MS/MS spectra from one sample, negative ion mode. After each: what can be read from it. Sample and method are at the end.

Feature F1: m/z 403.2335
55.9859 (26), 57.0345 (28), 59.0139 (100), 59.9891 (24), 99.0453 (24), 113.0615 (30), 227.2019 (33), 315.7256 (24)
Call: The ion is C20H35O8-. Retention 234 s. Energy setting: 30.
Assigned peaks: 57.0345: C3H5O-; 59.0139: C2H3O2-; 99.0453: C5H7O2-; 113.0615: C6H9O2-; 227.2019: C14H27O2-

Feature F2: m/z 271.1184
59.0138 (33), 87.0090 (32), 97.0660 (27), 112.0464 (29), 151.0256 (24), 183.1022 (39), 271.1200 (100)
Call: The ion is C13H19O6-. Retention 235 s. Energy setting: 30.
Assigned peaks: 59.0138: C2H3O2-; 87.0090: C3H3O3-; 97.0660: C6H9O-; 151.0256: C4H7O6-; 183.1022: C10H15O3- loss of C3H4O3; 271.1200: C13H19O6- precursor

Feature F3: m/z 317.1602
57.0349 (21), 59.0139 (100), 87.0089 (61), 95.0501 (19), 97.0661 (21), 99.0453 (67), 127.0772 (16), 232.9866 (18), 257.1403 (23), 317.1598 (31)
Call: The ion is C15H25O7-. Retention 235 s. Energy setting: 30.
Assigned peaks: 57.0349: C3H5O-; 59.0139: C2H3O2-; 87.0089: C3H3O3-; 95.0501: C6H7O-; 97.0661: C6H9O-; 99.0453: C5H7O2-; 127.0772: C7H11O2-; 257.1403: C13H21O5- loss of C2H4O2; 317.1598: C15H25O7- precursor

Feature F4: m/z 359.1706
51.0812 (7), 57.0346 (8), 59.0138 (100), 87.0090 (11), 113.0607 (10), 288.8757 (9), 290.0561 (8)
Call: The ion is C17H27O8-. Retention 235 s. Energy setting: 30.
Assigned peaks: 57.0346: C3H5O-; 59.0138: C2H3O2-; 87.0090: C3H3O3-; 113.0607: C6H9O2-

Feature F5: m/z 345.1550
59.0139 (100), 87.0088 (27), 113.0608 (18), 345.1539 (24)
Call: The ion is C16H25O8-. Retention 235 s. Energy setting: 30.
Assigned peaks: 59.0139: C2H3O2-; 87.0088: C3H3O3-; 113.0608: C6H9O2-; 345.1539: C16H25O8- precursor

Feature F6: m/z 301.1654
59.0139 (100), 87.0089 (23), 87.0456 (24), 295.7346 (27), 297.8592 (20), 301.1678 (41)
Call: The ion is C15H25O6-. Retention 235 s. Energy setting: 30.
Assigned peaks: 59.0139: C2H3O2-; 87.0089: C3H3O3-; 87.0456: C4H7O2-; 301.1678: C15H25O6- precursor

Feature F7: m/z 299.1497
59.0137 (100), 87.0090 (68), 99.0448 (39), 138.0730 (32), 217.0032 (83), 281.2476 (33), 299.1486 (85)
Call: The ion is C15H23O6-. Another ion of the same compound would help confirm this. Retention 235 s. Energy setting: 30.
Assigned peaks: 59.0137: C2H3O2-; 87.0090: C3H3O3-; 99.0448: C5H7O2-; 299.1486: C15H23O6- precursor

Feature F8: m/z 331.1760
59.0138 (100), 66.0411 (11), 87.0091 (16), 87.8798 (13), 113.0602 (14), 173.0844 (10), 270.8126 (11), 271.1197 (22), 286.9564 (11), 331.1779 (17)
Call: The ion is C16H27O7-. Retention 236 s. Energy setting: 30.
Assigned peaks: 59.0138: C2H3O2-; 87.0091: C3H3O3-; 113.0602: C6H9O2-; 331.1779: C16H27O7- precursor

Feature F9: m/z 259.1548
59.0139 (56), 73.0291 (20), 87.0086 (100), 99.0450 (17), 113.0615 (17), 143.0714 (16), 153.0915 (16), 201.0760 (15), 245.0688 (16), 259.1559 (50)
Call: The ion is C13H23O5-. Retention 236 s. Energy setting: 30.
Assigned peaks: 59.0139: C2H3O2-; 73.0291: C3H5O2-; 87.0086: C3H3O3-; 99.0450: C5H7O2-; 113.0615: C6H9O2-; 143.0714: C7H11O3-; 153.0915: C9H13O2-; 201.0760: C9H13O5- loss of C4H10; 259.1559: C13H23O5- precursor

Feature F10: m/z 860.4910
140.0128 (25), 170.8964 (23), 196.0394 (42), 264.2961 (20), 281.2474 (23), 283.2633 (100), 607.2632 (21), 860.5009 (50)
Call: No confident match or formula. Retention 236 s. Energy setting: 30.

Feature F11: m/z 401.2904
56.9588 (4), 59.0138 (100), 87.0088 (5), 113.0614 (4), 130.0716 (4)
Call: The ion is C22H41O6-. Retention 237 s. Energy setting: 30.
Assigned peaks: 59.0138: C2H3O2-; 87.0088: C3H3O3-

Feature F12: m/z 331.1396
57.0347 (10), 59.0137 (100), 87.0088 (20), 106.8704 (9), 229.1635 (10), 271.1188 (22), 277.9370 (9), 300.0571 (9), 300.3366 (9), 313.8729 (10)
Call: The ion is C15H23O8-. Retention 237 s. Energy setting: 30.
Assigned peaks: 57.0347: C3H5O-; 59.0137: C2H3O2-; 87.0088: C3H3O3-; 271.1188: C13H19O6- loss of C2H4O2

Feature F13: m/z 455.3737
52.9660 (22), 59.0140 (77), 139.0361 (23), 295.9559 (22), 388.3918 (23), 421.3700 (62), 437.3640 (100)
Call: The ion is C27H51O5-. Retention 237 s. Energy setting: 30.
Assigned peaks: 59.0140: C2H3O2-; 437.3640: C27H49O4- loss of H2O

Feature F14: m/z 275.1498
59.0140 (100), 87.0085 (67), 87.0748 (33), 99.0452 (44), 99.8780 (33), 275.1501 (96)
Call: The ion is C13H23O6-. Retention 237 s. Energy setting: 30.
Assigned peaks: 59.0140: C2H3O2-; 87.0085: C3H3O3-; 99.0452: C5H7O2-; 275.1501: C13H23O6- precursor

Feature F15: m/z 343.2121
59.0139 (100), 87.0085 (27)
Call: The ion is C18H31O6-. Retention 237 s. Energy setting: 30.
Assigned peaks: 59.0139: C2H3O2-; 87.0085: C3H3O3-

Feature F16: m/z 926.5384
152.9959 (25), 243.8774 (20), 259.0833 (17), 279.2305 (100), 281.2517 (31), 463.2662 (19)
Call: Unknown. Retention 237 s. Energy setting: 30.

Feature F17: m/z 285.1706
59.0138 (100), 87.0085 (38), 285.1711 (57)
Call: The ion is C15H25O5-. Retention 237 s. Energy setting: 30.
Assigned peaks: 59.0138: C2H3O2-; 87.0085: C3H3O3-; 285.1711: C15H25O5- precursor

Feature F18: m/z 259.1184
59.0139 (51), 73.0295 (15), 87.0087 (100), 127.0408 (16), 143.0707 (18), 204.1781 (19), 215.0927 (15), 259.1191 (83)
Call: The ion is C12H19O6-. Retention 238 s. Energy setting: 30.
Assigned peaks: 59.0139: C2H3O2-; 73.0295: C3H5O2-; 87.0087: C3H3O3-; 127.0408: C6H7O3-; 143.0707: C7H11O3-; 215.0927: C10H15O5- loss of C2H4O; 259.1191: C12H19O6- precursor

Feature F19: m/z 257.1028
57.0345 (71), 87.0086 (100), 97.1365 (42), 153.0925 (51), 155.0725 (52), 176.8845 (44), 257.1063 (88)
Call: The ion is C12H17O6-. Retention 238 s. Energy setting: 30.
Assigned peaks: 57.0345: C3H5O-; 87.0086: C3H3O3-; 153.0925: C9H13O2-

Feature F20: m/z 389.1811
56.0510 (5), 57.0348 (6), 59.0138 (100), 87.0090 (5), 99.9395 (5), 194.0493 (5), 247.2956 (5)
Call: The ion is C18H29O9-. Retention 238 s. Energy setting: 30.
Assigned peaks: 57.0348: C3H5O-; 59.0138: C2H3O2-; 87.0090: C3H3O3-

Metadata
Source: Caenorhabditis elegans
Mass spectrometer: Thermo Orbitrap ID-X Tribrid
Sample metadata: medium: NGM plates with OP50, 51 mM NaCl; time: day 1 adult; genotype: osm-8(dr170) ptr-23(dr180) double mutant; material: whole worms (day 1 adults); method: negative mode lipidomics, C18; chromatography: Reversed phase; Thermo Accucore Vanquish C18+ UHPLC (100 x 2.1mm, 1.5um)
Study: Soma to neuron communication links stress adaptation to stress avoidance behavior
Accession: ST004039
